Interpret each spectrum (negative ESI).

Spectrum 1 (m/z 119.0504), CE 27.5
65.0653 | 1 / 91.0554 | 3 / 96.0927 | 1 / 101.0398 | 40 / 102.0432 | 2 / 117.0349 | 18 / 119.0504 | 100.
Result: Ion C8H7O-, likely [M-H]- of C8H8O; structure open.
Peak assignments: 91.0554 C7H7-; 101.0398 C8H5-; 119.0504 precursor
Structure candidates for C8H8O [M-H]-, most likely first: 0.38 Phenylacetaldehyde, O=CCc1ccccc1; 0.10 Acetophenone, CC(=O)c1ccccc1; 0.07 cyclooctatetraenol, OC1=CC=CC=CC=C1; 0.45 none of these

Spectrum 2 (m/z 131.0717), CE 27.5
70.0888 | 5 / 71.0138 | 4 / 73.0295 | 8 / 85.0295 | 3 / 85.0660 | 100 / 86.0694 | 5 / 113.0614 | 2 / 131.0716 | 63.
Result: Ion formula C6H11O3-; adduct and structure open. Likely class: Fatty Acyls.
Peak assignments: 73.0295 C3H5O2-; 85.0660 C5H9O-; 131.0716 precursor

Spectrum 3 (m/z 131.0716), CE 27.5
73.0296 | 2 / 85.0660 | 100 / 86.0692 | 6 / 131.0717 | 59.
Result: Ion formula C6H11O3-; adduct and structure open. Likely class: Fatty Acyls.
Peak assignments: 85.0660 C5H9O-; 131.0717 precursor

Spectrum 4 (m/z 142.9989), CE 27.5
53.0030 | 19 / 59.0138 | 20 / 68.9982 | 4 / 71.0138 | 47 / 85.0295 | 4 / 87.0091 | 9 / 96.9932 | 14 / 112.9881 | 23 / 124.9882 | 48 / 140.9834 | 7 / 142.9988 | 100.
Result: Formula only (level 4): ion C5H3O5-; adduct uncertain.
Peak assignments: 53.0030 C3HO-; 59.0138 C2H3O2-; 68.9982 C3HO2-; 71.0138 C3H3O2-; 87.0091 C3H3O3-; 96.9932 C4HO3-; 112.9881 C4HO4-; 142.9988 precursor

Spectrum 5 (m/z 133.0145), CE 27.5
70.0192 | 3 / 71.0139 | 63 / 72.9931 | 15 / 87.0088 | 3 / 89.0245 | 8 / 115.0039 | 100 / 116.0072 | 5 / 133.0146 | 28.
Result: Level 2: Malic acid | C4H6O5 | [M-H]- | OC(=O)CC(O)C(=O)O. (Hydroxy acids and derivatives). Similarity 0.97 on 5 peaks.
Peak assignments: 71.0139 C3H3O2-; 72.9931 C2HO3-; 87.0088 C3H3O3-; 89.0245 C3H5O3-; 115.0039 C4H3O4-; 133.0146 precursor

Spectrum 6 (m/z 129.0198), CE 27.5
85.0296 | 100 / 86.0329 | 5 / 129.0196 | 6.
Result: Ion C5H5O4-, likely [M-H]- of C5H6O4; structure open.
Peak assignments: 85.0296 C4H5O2-; 129.0196 precursor
Structure candidates for C5H6O4 [M-H]-, most likely first: 0.39 Itaconic acid, C=C(CC(=O)O)C(=O)O; 0.07 O=C1CCC(C(=O)O)O1; 0.07 3-hydroxy-4-oxopent-2-enoic acid, CC(=O)C(O)=CC(=O)O; 0.47 none of these

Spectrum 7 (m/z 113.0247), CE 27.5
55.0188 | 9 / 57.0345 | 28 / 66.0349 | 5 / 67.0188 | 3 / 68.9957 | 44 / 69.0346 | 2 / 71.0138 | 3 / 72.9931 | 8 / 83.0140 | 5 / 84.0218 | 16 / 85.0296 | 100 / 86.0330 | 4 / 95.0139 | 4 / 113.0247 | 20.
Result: Ion C5H5O3-, likely [M-H]- of C5H6O3; structure open.
Peak assignments: 55.0188 C3H3O-; 57.0345 C3H5O-; 72.9931 C2HO3-; 83.0140 C4H3O2-; 85.0296 C4H5O2-; 95.0139 C5H3O2-; 113.0247 precursor
Structure candidates for C5H6O3 [M-H]-, most likely first: 0.37 CC1=C(O)C(=O)CO1; 0.12 2-hydroxypent-2-enedial, O=CCC=C(O)C=O; 0.04 2-hydroxy-5-methylfuran-3-one, CC1=CC(=O)C(O)O1; 0.47 none of these

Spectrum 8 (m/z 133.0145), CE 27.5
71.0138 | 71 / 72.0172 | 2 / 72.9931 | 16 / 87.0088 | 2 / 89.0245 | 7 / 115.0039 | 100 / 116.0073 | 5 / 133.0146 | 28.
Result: Ion formula C4H5O5-; adduct and structure open. Likely class: Hydroxy acids and derivatives.
Peak assignments: 71.0138 C3H3O2-; 72.9931 C2HO3-; 89.0245 C3H5O3-; 115.0039 C4H3O4-; 133.0146 precursor

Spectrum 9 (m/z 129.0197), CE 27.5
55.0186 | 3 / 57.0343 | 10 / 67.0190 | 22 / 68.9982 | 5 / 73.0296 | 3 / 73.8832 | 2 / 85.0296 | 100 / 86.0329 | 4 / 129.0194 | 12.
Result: Ion C5H5O4-, likely [M-H]- of C5H6O4; structure open.
Peak assignments: 57.0343 C3H5O-; 67.0190 C4H3O-; 68.9982 C3HO2-; 85.0296 C4H5O2-; 129.0194 precursor
Structure candidates for C5H6O4 [M-H]-, most likely first: 0.40 Citraconic acid, CC(=CC(=O)O)C(=O)O; 0.07 2-methyl-3,4-dioxobutanoic acid, CC(C(=O)O)C(=O)C=O; 0.04 O=C1CCC(C(=O)O)O1; 0.04 2,5-dioxopentanoic acid, O=CCCC(=O)C(=O)O; 0.45 none of these

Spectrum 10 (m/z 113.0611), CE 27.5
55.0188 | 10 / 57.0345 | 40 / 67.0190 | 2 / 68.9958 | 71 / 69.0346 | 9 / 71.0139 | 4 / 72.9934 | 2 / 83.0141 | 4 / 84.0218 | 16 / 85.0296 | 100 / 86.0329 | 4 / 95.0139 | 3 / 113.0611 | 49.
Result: Ion C6H9O2-, likely [M-H]- of C6H10O2; structure open.
Peak assignments: 55.0188 C3H3O-; 57.0345 C3H5O-; 69.0346 C4H5O-; 71.0139 C3H3O2-; 85.0296 C4H5O2-; 113.0611 precursor
Structure candidates for C6H10O2 [M-H]-, most likely first: 0.44 Ethyl methacrylate, C=C(C)C(=O)OCC; 0.10 Ethyl crotonate, CC=CC(=O)OCC; 0.09 2-Hexenoic acid, CCCC=CC(=O)O; 0.07 3-ethoxy-2-methylprop-2-enal, CCOC=C(C)C=O; 0.30 none of these

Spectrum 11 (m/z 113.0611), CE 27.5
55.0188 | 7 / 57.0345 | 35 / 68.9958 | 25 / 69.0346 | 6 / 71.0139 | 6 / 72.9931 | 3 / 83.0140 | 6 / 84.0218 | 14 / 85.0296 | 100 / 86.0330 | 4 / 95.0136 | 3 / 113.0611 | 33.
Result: Ion C6H9O2-, likely [M-H]- of C6H10O2; structure open.
Peak assignments: 55.0188 C3H3O-; 57.0345 C3H5O-; 69.0346 C4H5O-; 71.0139 C3H3O2-; 83.0140 C4H3O2-; 85.0296 C4H5O2-; 113.0611 precursor
Structure candidates for C6H10O2 [M-H]-, most likely first: 0.44 Ethyl methacrylate, C=C(C)C(=O)OCC; 0.10 Ethyl crotonate, CC=CC(=O)OCC; 0.09 2-Hexenoic acid, CCCC=CC(=O)O; 0.07 3-ethoxy-2-methylprop-2-enal, CCOC=C(C)C=O; 0.30 none of these

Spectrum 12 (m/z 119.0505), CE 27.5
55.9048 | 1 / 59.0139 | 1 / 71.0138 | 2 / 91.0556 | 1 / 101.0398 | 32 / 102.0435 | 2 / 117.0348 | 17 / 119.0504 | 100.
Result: Ion C8H7O-, likely [M-H]- of C8H8O; structure open.
Peak assignments: 91.0556 C7H7-; 101.0398 C8H5-; 119.0504 precursor
Structure candidates for C8H8O [M-H]-, most likely first: 0.38 Phenylacetaldehyde, O=CCc1ccccc1; 0.10 Acetophenone, CC(=O)c1ccccc1; 0.07 cyclooctatetraenol, OC1=CC=CC=CC=C1; 0.45 none of these

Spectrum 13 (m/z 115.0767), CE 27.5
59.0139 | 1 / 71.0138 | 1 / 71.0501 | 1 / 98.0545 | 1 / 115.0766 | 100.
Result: Ion formula C6H11O2-; adduct and structure open. Likely class: Fatty Acyls.
Peak assignments: 59.0139 C2H3O2-; 71.0138 C3H3O2-; 71.0501 C4H7O-; 115.0766 precursor

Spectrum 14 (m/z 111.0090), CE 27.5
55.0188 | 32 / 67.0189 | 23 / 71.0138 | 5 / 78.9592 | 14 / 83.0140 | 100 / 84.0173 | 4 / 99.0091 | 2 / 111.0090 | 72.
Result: Ion C5H3O3-, likely [M-H]- of C5H4O3; structure open.
Peak assignments: 55.0188 C3H3O-; 67.0189 C4H3O-; 83.0140 C4H3O2-; 111.0090 precursor
Structure candidates for C5H4O3 [M-H]-, most likely first: 0.30 3-hydroxy-2H-pyran-2-one, O=c1occcc1O; 0.11 5-hydroxyfuran-2-carbaldehyde, O=Cc1ccc(O)o1; 0.06 3-hydroxyfuran-2-carbaldehyde, O=Cc1occc1O; 0.05 5-hydroxypyran-2-one, O=c1ccc(O)co1; 0.03 5-hydroxycyclopent-3-ene-1,2-dione, O=C1C=CC(O)C1=O (in silico); 0.45 none of these

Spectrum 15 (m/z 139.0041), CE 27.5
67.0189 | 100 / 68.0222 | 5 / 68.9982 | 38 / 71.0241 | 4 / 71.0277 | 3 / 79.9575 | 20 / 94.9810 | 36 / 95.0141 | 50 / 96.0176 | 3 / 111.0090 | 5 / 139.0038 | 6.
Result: Ion formula C6H3O4-; adduct and structure open.
Peak assignments: 67.0189 C4H3O-; 68.9982 C3HO2-; 95.0141 C5H3O2-; 111.0090 C5H3O3-; 139.0038 precursor

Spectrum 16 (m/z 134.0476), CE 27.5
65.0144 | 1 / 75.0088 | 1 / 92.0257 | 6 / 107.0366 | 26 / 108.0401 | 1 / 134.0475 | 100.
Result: [M-H]- of C5H5N5: Adenine, Nc1nc[nH]c2ncnc1-2.
Peak assignments: 92.0257 C4H2N3-; 107.0366 C4H3N4-; 134.0475 precursor
Structure candidates for C5H5N5 [M-H]-, most likely first: 0.95 Adenine, Nc1nc[nH]c2ncnc1-2; 0.05 none of these

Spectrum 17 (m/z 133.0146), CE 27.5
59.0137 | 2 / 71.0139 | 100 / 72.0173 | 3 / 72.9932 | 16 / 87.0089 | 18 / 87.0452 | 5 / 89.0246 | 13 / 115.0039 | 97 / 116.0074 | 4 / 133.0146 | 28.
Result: Putatively Malic acid (C4H6O5, [M-H]-): O=C(O)CC(O)C(=O)O. Belongs to Organic acids and derivatives / Hydroxy acids and derivatives. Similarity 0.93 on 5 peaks.
Peak assignments: 71.0139 C3H3O2-; 72.9932 C2HO3-; 87.0089 C3H3O3-; 89.0246 C3H5O3-; 115.0039 C4H3O4-; 133.0146 precursor

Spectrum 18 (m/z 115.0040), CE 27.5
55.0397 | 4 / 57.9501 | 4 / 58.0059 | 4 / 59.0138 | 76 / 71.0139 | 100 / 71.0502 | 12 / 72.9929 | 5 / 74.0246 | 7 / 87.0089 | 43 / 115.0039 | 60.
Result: Ion C4H3O4-, likely [M-H]- of C4H4O4; structure open.
Peak assignments: 59.0138 C2H3O2-; 71.0139 C3H3O2-; 72.9929 C2HO3-; 87.0089 C3H3O3-; 115.0039 precursor
Structure candidates for C4H4O4 [M-H]-, most likely first: 0.28 Fumaric acid, O=C(O)C=CC(=O)O; 0.05 5-hydroxyoxolane-2,3-dione, O=C1CC(O)OC1=O; 0.04 3,4-dihydroxycyclobutane-1,2-dione, O=C1C(=O)C(O)C1O; 0.63 none of these

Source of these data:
Source given for the study: Ziziphus jujuba
Instrument: Q Exactive
Data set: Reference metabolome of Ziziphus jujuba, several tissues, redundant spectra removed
